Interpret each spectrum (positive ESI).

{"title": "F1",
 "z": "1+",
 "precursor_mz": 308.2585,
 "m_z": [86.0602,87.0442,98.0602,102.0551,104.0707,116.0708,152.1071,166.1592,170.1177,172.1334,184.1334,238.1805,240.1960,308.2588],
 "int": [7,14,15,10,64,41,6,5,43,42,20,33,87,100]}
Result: The ion is C19H34NO2+. Estimated probability 1.00. RT 392 s.
Fragment ions: m/z 86.0602 C4H8NO+; m/z 87.0442 C4H7O2+; m/z 98.0602 C5H8NO+; m/z 102.0551 C4H8NO2+; m/z 104.0707 C4H10NO2+; m/z 116.0708 C5H10NO2+; m/z 152.1071 C9H14NO+; m/z 166.1592 C11H20N+; m/z 170.1177 C9H16NO2+; m/z 172.1334 C9H18NO2+; m/z 184.1334 C10H18NO2+; m/z 238.1805 C14H24NO2+ (loss of C5H10); m/z 240.1960 C14H26NO2+ (loss of C5H8); m/z 308.2588 C19H34NO2+ (precursor)

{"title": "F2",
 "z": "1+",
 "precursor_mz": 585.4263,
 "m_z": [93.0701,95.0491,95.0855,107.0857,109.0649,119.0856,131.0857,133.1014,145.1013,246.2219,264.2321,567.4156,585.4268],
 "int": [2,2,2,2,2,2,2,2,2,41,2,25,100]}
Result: The ion is C35H57N2O5+. Estimated probability 0.99. RT 424 s.
Fragment ions: m/z 93.0701 C7H9+; m/z 95.0491 C6H7O+; m/z 95.0855 C7H11+; m/z 107.0857 C8H11+; m/z 109.0649 C7H9O+; m/z 119.0856 C9H11+; m/z 131.0857 C10H11+; m/z 246.2219 C17H28N+; m/z 264.2321 C17H30NO+; m/z 567.4156 C35H55N2O4+ (loss of H2O); m/z 585.4268 C35H57N2O5+ (precursor)

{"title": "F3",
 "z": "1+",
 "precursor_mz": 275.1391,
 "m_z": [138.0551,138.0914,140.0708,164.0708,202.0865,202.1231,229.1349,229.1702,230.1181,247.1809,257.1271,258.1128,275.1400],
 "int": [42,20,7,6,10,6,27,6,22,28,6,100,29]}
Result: C15H19N2O3+; most likely C15H18N2O3 as [M+H]+. No structure assigned. Estimated probability 0.83. RT 430 s.
Fragment ions: m/z 138.0551 C7H8NO2+; m/z 138.0914 C8H12NO+; m/z 140.0708 C7H10NO2+; m/z 164.0708 C9H10NO2+; m/z 202.0865 C12H12NO2+ (loss of C3H7NO); m/z 202.1231 C13H16NO+ (loss of C2H3NO2); m/z 230.1181 C14H16NO2+ (loss of CH3NO); m/z 258.1128 C15H16NO3+ (loss of NH3); m/z 275.1400 C15H19N2O3+ (precursor)

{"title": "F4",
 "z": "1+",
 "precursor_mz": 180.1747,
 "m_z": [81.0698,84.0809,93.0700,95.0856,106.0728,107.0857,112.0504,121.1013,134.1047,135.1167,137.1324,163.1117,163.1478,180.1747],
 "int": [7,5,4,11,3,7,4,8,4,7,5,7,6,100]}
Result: The ion is C12H22N+. Estimated probability 1.00. RT 434 s.
Fragment ions: m/z 81.0698 C6H9+ (loss of C6H13N); m/z 84.0809 C5H10N+ (loss of C7H12); m/z 93.0700 C7H9+ (loss of C5H13N); m/z 95.0856 C7H11+ (loss of C5H11N); m/z 107.0857 C8H11+ (loss of C4H11N); m/z 121.1013 C9H13+ (loss of C3H9N); m/z 135.1167 C10H15+ (loss of C2H7N); m/z 137.1324 C10H17+ (loss of C2H5N); m/z 163.1478 C12H19+ (loss of NH3); m/z 180.1747 C12H22N+ (precursor)

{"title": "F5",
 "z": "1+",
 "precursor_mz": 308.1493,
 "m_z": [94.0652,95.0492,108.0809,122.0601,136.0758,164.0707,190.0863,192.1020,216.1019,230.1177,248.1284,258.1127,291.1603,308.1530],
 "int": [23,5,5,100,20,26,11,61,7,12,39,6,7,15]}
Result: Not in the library, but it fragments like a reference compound (COC(Cc1ccc(NC(C)=O)cc1)C(=O)O) offset by +70.0419 = +C4H6O. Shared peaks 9, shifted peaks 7. Likely C16H21NO5, observed as [M+H]+. The scaffold is a hypothesis. RT 436 s.
Fragment ions: m/z 94.0652 C6H8N+; m/z 95.0492 C6H7O+; m/z 122.0601 C7H8NO+; m/z 136.0758 C8H10NO+; m/z 164.0707 C9H10NO2+; m/z 192.1020 C11H14NO2+; m/z 216.1019 C13H14NO2+ (loss of C3H8O3); m/z 230.1177 C14H16NO2+ (loss of C2H6O3); m/z 248.1284 C14H18NO3+ (loss of C2H4O2); m/z 258.1127 C15H16NO3+ (loss of CH6O2); m/z 308.1530 C16H22NO5+ (precursor)

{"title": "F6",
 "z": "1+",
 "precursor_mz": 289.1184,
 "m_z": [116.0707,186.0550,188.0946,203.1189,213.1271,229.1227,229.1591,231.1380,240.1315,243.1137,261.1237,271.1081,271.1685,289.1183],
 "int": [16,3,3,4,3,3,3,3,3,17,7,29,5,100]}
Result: C15H17N2O4+; most likely C15H16N2O4 as [M+H]+. No structure assigned. Estimated probability 0.95. RT 450 s.
Fragment ions: m/z 116.0707 C5H10NO2+; m/z 186.0550 C11H8NO2+; m/z 203.1189 C12H15N2O+ (loss of C3H2O3); m/z 243.1137 C14H15N2O2+ (loss of CH2O2); m/z 261.1237 C14H17N2O3+ (loss of CO); m/z 271.1081 C15H15N2O3+ (loss of H2O); m/z 289.1183 C15H17N2O4+ (precursor)

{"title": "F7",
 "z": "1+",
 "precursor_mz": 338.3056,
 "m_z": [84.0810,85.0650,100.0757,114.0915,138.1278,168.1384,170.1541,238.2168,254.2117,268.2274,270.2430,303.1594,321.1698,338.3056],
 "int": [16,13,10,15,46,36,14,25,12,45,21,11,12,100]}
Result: The ion is C21H40NO2+. Estimated probability 0.98. RT 461 s.
Fragment ions: m/z 84.0810 C5H10N+; m/z 85.0650 C5H9O+; m/z 100.0757 C5H10NO+; m/z 114.0915 C6H12NO+; m/z 138.1278 C9H16N+; m/z 168.1384 C10H18NO+; m/z 170.1541 C10H20NO+; m/z 238.2168 C15H28NO+; m/z 254.2117 C15H28NO2+ (loss of C6H12); m/z 268.2274 C16H30NO2+ (loss of C5H10); m/z 270.2430 C16H32NO2+ (loss of C5H8); m/z 338.3056 C21H40NO2+ (precursor)

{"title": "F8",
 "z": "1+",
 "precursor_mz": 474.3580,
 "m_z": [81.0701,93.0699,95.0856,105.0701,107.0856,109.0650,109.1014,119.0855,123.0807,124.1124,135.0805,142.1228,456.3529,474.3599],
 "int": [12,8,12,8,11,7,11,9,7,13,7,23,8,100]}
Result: The ion is C29H48NO4+. Estimated probability 1.00. RT 465 s.
Fragment ions: m/z 81.0701 C6H9+; m/z 93.0699 C7H9+; m/z 95.0856 C7H11+; m/z 105.0701 C8H9+; m/z 107.0856 C8H11+; m/z 109.0650 C7H9O+; m/z 109.1014 C8H13+; m/z 119.0855 C9H11+; m/z 123.0807 C8H11O+; m/z 124.1124 C8H14N+; m/z 135.0805 C9H11O+; m/z 142.1228 C8H16NO+; m/z 474.3599 C29H48NO4+ (precursor)

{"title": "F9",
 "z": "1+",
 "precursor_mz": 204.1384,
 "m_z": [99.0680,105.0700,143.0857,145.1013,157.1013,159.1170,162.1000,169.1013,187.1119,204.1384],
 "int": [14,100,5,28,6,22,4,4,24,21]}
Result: The ion is C13H18NO+. Estimated probability 1.00. RT 475 s.
Fragment ions: m/z 105.0700 C8H9+ (loss of C5H9NO); m/z 143.0857 C11H11+ (loss of C2H7NO); m/z 157.1013 C12H13+ (loss of CH5NO); m/z 159.1170 C12H15+ (loss of CH3NO); m/z 169.1013 C13H13+ (loss of H2O + NH3); m/z 187.1119 C13H15O+ (loss of NH3); m/z 204.1384 C13H18NO+ (precursor)

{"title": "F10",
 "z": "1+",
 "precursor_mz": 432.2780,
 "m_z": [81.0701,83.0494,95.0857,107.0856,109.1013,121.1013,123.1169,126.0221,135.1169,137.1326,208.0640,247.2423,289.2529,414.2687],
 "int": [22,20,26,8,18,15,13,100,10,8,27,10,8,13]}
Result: Level 3: related to FA 18:2 amide of taurine, with +C2H4O (+44.0262 Da). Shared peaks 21, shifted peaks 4. That gives C22H41NO5S ([M+H]+). Treat the relationship as a lead only. RT 485 s.
Fragment ions: m/z 81.0701 C6H9+; m/z 95.0857 C7H11+; m/z 107.0856 C8H11+; m/z 109.1013 C8H13+; m/z 121.1013 C9H13+; m/z 123.1169 C9H15+; m/z 126.0221 C2H8NO3S+; m/z 135.1169 C10H15+; m/z 137.1326 C10H17+; m/z 208.0640 C7H14NO4S+; m/z 289.2529 C20H33O+

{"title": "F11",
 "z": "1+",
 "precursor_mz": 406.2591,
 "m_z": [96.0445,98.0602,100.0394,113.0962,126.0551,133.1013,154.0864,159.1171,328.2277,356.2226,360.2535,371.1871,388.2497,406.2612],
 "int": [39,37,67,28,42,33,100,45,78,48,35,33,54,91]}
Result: The ion is C23H36NO5+. Estimated probability 1.00. RT 497 s.
Fragment ions: m/z 96.0445 C5H6NO+; m/z 98.0602 C5H8NO+; m/z 100.0394 C4H6NO2+; m/z 113.0962 C7H13O+; m/z 126.0551 C6H8NO2+; m/z 154.0864 C8H12NO2+; m/z 159.1171 C12H15+; m/z 328.2277 C21H30NO2+ (loss of C2H6O3); m/z 356.2226 C22H30NO3+ (loss of CH6O2); m/z 360.2535 C22H34NO3+ (loss of CH2O2); m/z 388.2497 C23H34NO4+ (loss of H2O); m/z 406.2612 C23H36NO5+ (precursor)

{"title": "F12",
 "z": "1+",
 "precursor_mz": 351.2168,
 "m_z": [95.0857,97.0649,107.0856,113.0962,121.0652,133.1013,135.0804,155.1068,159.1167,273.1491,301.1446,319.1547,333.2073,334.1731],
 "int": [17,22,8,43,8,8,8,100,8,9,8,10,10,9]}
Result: The ion is C20H31O5+. Estimated probability 0.99. RT 504 s.
Fragment ions: m/z 95.0857 C7H11+; m/z 97.0649 C6H9O+; m/z 107.0856 C8H11+; m/z 113.0962 C7H13O+; m/z 121.0652 C8H9O+; m/z 135.0804 C9H11O+; m/z 155.1068 C9H15O2+; m/z 159.1167 C12H15+; m/z 273.1491 C17H21O3+ (loss of C3H10O2); m/z 333.2073 C20H29O4+ (loss of H2O)

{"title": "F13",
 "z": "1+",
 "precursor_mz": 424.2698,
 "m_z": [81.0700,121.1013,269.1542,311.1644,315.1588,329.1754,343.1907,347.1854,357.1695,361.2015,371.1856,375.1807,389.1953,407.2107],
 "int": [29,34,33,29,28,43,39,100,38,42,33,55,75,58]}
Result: C23H38NO6+; most likely C23H34O6 as [M+NH4]+. No structure assigned. Estimated probability 0.91. RT 511 s.
Fragment ions: m/z 81.0700 C6H9+; m/z 121.1013 C9H13+; m/z 311.1644 C20H23O3+; m/z 329.1754 C20H25O4+ (loss of C3H13NO2); m/z 343.1907 C21H27O4+ (loss of C2H11NO2); m/z 347.1854 C20H27O5+ (loss of C3H11NO); m/z 361.2015 C21H29O5+ (loss of C2H9NO)

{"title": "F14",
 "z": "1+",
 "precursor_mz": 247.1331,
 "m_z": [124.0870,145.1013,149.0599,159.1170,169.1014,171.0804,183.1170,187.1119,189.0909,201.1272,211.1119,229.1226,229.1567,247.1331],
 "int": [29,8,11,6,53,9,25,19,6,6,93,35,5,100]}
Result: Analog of 14-Hydroxy-Parthenolide (C=C1C(=O)OC2C1CCC(CO)=CCCC1(C)OC21); mass difference -18.0106, -H2O. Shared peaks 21, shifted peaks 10. That gives C15H19O3+. The scaffold is a hypothesis. RT 512 s.
Fragment ions: m/z 149.0599 C9H9O2+ (loss of C6H10O); m/z 159.1170 C12H15+ (loss of C3H4O3); m/z 169.1014 C13H13+ (loss of C2H6O3); m/z 171.0804 C12H11O+ (loss of C3H8O2); m/z 183.1170 C14H15+ (loss of CH2O2 + H2O); m/z 187.1119 C13H15O+ (loss of C2H4O2); m/z 189.0909 C12H13O2+ (loss of C3H6O); m/z 201.1272 C14H17O+ (loss of CH2O2); m/z 211.1119 C15H15O+ (loss of 2 H2O); m/z 229.1226 C15H17O2+ (loss of H2O); m/z 247.1331 C15H19O3+ (precursor)

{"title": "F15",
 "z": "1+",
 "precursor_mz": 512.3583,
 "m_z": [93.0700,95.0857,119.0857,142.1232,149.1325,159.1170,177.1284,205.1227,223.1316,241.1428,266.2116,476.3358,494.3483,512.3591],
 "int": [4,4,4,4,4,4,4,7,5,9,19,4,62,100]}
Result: C28H50NO7+; most likely C28H49NO7 as [M+H]+. No structure assigned. Estimated probability 0.84. RT 520 s.
Fragment ions: m/z 93.0700 C7H9+; m/z 95.0857 C7H11+; m/z 119.0857 C9H11+; m/z 142.1232 C8H16NO+; m/z 149.1325 C11H17+; m/z 159.1170 C12H15+; m/z 177.1284 C12H17O+; m/z 205.1227 C13H17O2+; m/z 241.1428 C13H21O4+; m/z 266.2116 C16H28NO2+; m/z 494.3483 C28H48NO6+ (loss of H2O); m/z 512.3591 C28H50NO7+ (precursor)

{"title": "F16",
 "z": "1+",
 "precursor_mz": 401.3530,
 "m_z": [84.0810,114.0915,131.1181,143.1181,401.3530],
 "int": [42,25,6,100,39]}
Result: Best formula C26H44N2O as [M+H]+; not identified further. RT 532 s.
Fragment ions: m/z 84.0810 C5H10N+; m/z 114.0915 C6H12NO+; m/z 131.1181 C6H15N2O+; m/z 143.1181 C7H15N2O+; m/z 401.3530 C26H45N2O+ (precursor)

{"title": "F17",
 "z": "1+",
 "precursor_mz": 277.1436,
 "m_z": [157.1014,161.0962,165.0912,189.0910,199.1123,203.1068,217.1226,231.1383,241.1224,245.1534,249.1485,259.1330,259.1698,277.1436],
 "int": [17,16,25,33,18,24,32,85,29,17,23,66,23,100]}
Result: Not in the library, but it fragments like Terrecyclic Acid (C=C1C(=O)CC2C3CCC(C(=O)O)C12CC3(C)C) offset by +27.9949 = +CO. (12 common, 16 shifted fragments) Likely C16H20O4, observed as [M+H]+. The scaffold is a hypothesis. RT 540 s.
Fragment ions: m/z 157.1014 C12H13+; m/z 161.0962 C11H13O+; m/z 165.0912 C10H13O2+; m/z 189.0910 C12H13O2+ (loss of C4H8O2); m/z 199.1123 C14H15O+ (loss of C2H6O3); m/z 203.1068 C13H15O2+ (loss of C3H6O2); m/z 217.1226 C14H17O2+ (loss of C2H4O2); m/z 231.1383 C15H19O2+ (loss of CH2O2); m/z 241.1224 C16H17O2+ (loss of 2 H2O); m/z 249.1485 C15H21O3+ (loss of CO); m/z 259.1330 C16H19O3+ (loss of H2O); m/z 277.1436 C16H21O4+ (precursor)

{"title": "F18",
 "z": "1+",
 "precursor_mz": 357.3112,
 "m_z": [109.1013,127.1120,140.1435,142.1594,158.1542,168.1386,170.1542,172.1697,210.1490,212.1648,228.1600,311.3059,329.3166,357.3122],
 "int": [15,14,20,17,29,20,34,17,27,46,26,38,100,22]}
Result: C20H41N2O3+; most likely C20H40N2O3 as [M+H]+. No structure assigned. Estimated probability 0.96. RT 541 s.
Fragment ions: m/z 109.1013 C8H13+; m/z 127.1120 C8H15O+; m/z 140.1435 C9H18N+; m/z 142.1594 C9H20N+; m/z 158.1542 C9H20NO+; m/z 168.1386 C10H18NO+; m/z 170.1542 C10H20NO+; m/z 172.1697 C10H22NO+; m/z 212.1648 C12H22NO2+; m/z 228.1600 C12H22NO3+; m/z 311.3059 C19H39N2O+ (loss of CH2O2); m/z 329.3166 C19H41N2O2+ (loss of CO); m/z 357.3122 C20H41N2O3+ (precursor)

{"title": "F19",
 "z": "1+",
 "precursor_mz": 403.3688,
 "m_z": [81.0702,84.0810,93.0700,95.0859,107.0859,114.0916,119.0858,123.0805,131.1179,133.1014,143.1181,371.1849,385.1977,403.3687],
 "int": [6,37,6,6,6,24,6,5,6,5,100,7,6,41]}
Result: C26H47N2O+; most likely C26H46N2O as [M+H]+. No structure assigned. Class: Prenol lipids. Estimated probability 0.92. RT 556 s.
Ranked candidates for C26H46N2O [M+H]+: CC(=O)NCCCCNCC=C(C)CCC=C(C)CCC=C(C)CCC=C(C)C (in silico) 10%; C=C1CCC2C(C)(C)CCCC2(C)C1CCC(C)=CCNCCCCNC(C)=O (in silico) 3%; none of these 87%
Fragment ions: m/z 81.0702 C6H9+; m/z 84.0810 C5H10N+; m/z 93.0700 C7H9+; m/z 95.0859 C7H11+; m/z 107.0859 C8H11+; m/z 114.0916 C6H12NO+; m/z 119.0858 C9H11+; m/z 123.0805 C8H11O+; m/z 131.1179 C6H15N2O+; m/z 143.1181 C7H15N2O+; m/z 403.3687 C26H47N2O+ (precursor)

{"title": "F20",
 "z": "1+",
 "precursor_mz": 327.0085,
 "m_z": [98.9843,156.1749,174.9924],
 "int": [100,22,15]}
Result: The ion is C9H19Cl3O4P+. Class: Organic phosphoric acids and derivatives. Estimated probability 0.97. RT 557 s.

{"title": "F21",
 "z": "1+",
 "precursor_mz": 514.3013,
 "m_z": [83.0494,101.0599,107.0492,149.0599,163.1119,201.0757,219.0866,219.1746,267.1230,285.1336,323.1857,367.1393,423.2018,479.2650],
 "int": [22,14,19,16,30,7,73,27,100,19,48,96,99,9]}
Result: C26H44NO9+; most likely C26H40O9 as [M+NH4]+. No structure assigned. Class: Benzene and substituted derivatives. Estimated probability 0.97. RT 565 s.
Ranked candidates for C26H40O9 [M+NH4]+: CC(C)(C)c1cc(CCC(=O)OCC(CO)(CO)COC(=O)CCC(=O)O)cc(C(C)(C)C)c1O (in silico) 17%; none of these 83%
Fragment ions: m/z 83.0494 C5H7O+; m/z 101.0599 C5H9O2+; m/z 107.0492 C7H7O+; m/z 149.0599 C9H9O2+; m/z 163.1119 C11H15O+; m/z 201.0757 C9H13O5+; m/z 219.0866 C9H15O6+; m/z 219.1746 C15H23O+; m/z 267.1230 C14H19O5+; m/z 285.1336 C14H21O6+; m/z 323.1857 C18H27O5+; m/z 479.2650 C26H39O8+ (loss of H2O + NH3)

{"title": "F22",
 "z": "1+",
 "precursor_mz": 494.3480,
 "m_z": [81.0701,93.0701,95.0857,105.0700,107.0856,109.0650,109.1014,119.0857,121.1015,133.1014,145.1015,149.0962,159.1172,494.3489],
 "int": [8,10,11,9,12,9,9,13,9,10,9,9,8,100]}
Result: Lipid: LDGTS 18:4 (C28H47NO6, [M+H]+). The chain is known only by its carbons and double bonds. RT 565 s.
Fragment ions: m/z 81.0701 C6H9+; m/z 93.0701 C7H9+; m/z 95.0857 C7H11+; m/z 105.0700 C8H9+; m/z 107.0856 C8H11+; m/z 109.0650 C7H9O+; m/z 109.1014 C8H13+; m/z 119.0857 C9H11+; m/z 121.1015 C9H13+; m/z 149.0962 C10H13O+; m/z 159.1172 C12H15+; m/z 494.3489 C28H48NO6+ (precursor)

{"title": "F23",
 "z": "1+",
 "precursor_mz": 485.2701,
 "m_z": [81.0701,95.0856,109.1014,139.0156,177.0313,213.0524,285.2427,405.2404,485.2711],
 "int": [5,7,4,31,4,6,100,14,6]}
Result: No annotation. RT 569 s.

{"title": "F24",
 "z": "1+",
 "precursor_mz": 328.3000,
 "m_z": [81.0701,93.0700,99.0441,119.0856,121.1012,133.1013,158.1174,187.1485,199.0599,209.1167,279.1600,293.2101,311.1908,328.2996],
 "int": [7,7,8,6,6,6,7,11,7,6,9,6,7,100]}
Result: The ion is C23H38N+. Estimated probability 0.95. RT 575 s.
Fragment ions: m/z 81.0701 C6H9+; m/z 93.0700 C7H9+; m/z 119.0856 C9H11+; m/z 121.1012 C9H13+; m/z 187.1485 C14H19+; m/z 328.2996 C23H38N+ (precursor)

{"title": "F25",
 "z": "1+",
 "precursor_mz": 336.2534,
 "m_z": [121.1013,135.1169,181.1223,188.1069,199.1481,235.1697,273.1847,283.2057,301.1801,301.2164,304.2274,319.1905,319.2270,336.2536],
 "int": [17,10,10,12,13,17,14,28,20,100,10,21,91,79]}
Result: The ion is C20H34NO3+. Estimated probability 1.00. RT 576 s.
Fragment ions: m/z 121.1013 C9H13+; m/z 135.1169 C10H15+; m/z 181.1223 C11H17O2+; m/z 235.1697 C15H23O2+; m/z 273.1847 C18H25O2+ (loss of C2H9NO); m/z 283.2057 C20H27O+ (loss of 2 H2O + NH3); m/z 301.2164 C20H29O2+ (loss of H2O + NH3); m/z 304.2274 C19H30NO2+ (loss of CH4O); m/z 319.2270 C20H31O3+ (loss of NH3); m/z 336.2536 C20H34NO3+ (precursor)

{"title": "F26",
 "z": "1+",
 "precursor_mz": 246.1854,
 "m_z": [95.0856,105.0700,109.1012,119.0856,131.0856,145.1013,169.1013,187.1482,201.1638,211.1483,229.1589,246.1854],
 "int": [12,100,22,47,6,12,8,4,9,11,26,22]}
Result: The ion is C16H24NO+. Estimated probability 1.00. RT 577 s.
Fragment ions: m/z 95.0856 C7H11+; m/z 105.0700 C8H9+; m/z 109.1012 C8H13+; m/z 119.0856 C9H11+; m/z 131.0856 C10H11+; m/z 169.1013 C13H13+ (loss of C3H11NO); m/z 187.1482 C14H19+ (loss of C2H5NO); m/z 201.1638 C15H21+ (loss of CH3NO); m/z 211.1483 C16H19+ (loss of H2O + NH3); m/z 229.1589 C16H21O+ (loss of NH3); m/z 246.1854 C16H24NO+ (precursor)

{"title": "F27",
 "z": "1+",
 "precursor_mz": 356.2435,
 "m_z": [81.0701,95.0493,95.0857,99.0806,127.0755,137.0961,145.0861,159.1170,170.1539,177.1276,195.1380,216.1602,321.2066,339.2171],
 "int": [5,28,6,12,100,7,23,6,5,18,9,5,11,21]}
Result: The ion is C19H34NO5+. Estimated probability 1.00. RT 577 s.
Fragment ions: m/z 81.0701 C6H9+; m/z 95.0493 C6H7O+; m/z 95.0857 C7H11+; m/z 99.0806 C6H11O+; m/z 127.0755 C7H11O2+; m/z 137.0961 C9H13O+; m/z 159.1170 C12H15+; m/z 170.1539 C10H20NO+; m/z 177.1276 C12H17O+; m/z 195.1380 C12H19O2+; m/z 216.1602 C11H22NO3+; m/z 321.2066 C19H29O4+ (loss of H2O + NH3); m/z 339.2171 C19H31O5+ (loss of NH3)

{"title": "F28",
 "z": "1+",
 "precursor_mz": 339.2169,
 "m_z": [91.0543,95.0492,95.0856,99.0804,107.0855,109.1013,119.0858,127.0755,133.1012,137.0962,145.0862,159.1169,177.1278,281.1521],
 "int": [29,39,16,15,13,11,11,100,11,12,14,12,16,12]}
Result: The ion is C19H31O5+. Estimated probability 1.00. May be an in-source fragment of F27. RT 578 s.
Fragment ions: m/z 91.0543 C7H7+; m/z 95.0492 C6H7O+; m/z 95.0856 C7H11+; m/z 99.0804 C6H11O+; m/z 107.0855 C8H11+; m/z 109.1013 C8H13+; m/z 119.0858 C9H11+; m/z 127.0755 C7H11O2+; m/z 137.0962 C9H13O+; m/z 159.1169 C12H15+; m/z 177.1278 C12H17O+

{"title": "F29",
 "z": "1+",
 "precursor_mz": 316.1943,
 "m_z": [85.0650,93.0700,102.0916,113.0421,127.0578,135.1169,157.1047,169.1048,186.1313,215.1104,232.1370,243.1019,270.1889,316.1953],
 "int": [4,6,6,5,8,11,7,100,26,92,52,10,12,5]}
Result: C16H30NO3S+; most likely C16H29NO3S as [M+H]+. No structure assigned. Estimated probability 0.94. RT 588 s.
Fragment ions: m/z 85.0650 C5H9O+; m/z 93.0700 C7H9+; m/z 102.0916 C5H12NO+; m/z 113.0421 C6H9S+; m/z 127.0578 C7H11S+; m/z 135.1169 C10H15+; m/z 157.1047 C9H17S+; m/z 169.1048 C10H17S+; m/z 186.1313 C10H20NS+; m/z 215.1104 C11H19O2S+; m/z 232.1370 C11H22NO2S+ (loss of C5H8O); m/z 270.1889 C15H28NOS+ (loss of CH2O2); m/z 316.1953 C16H30NO3S+ (precursor)

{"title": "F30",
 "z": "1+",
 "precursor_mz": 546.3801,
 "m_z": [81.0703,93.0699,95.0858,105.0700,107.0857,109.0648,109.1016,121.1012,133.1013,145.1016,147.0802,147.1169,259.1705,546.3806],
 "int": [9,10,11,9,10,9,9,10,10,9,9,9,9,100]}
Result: The ion is C32H52NO6+. Estimated probability 0.99. RT 589 s.
Fragment ions: m/z 81.0703 C6H9+; m/z 93.0699 C7H9+; m/z 95.0858 C7H11+; m/z 105.0700 C8H9+; m/z 107.0857 C8H11+; m/z 109.0648 C7H9O+; m/z 109.1016 C8H13+; m/z 121.1012 C9H13+; m/z 147.0802 C10H11O+; m/z 147.1169 C11H15+; m/z 259.1705 C17H23O2+; m/z 546.3806 C32H52NO6+ (precursor)

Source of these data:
Source given for the study: Ocean Environmental Samples
Mass spectrometer: Q Exactive
Method: Q Exactive LC-MS
Dataset: 220420 PlumesBlooms EnvMetabOrbi
Repository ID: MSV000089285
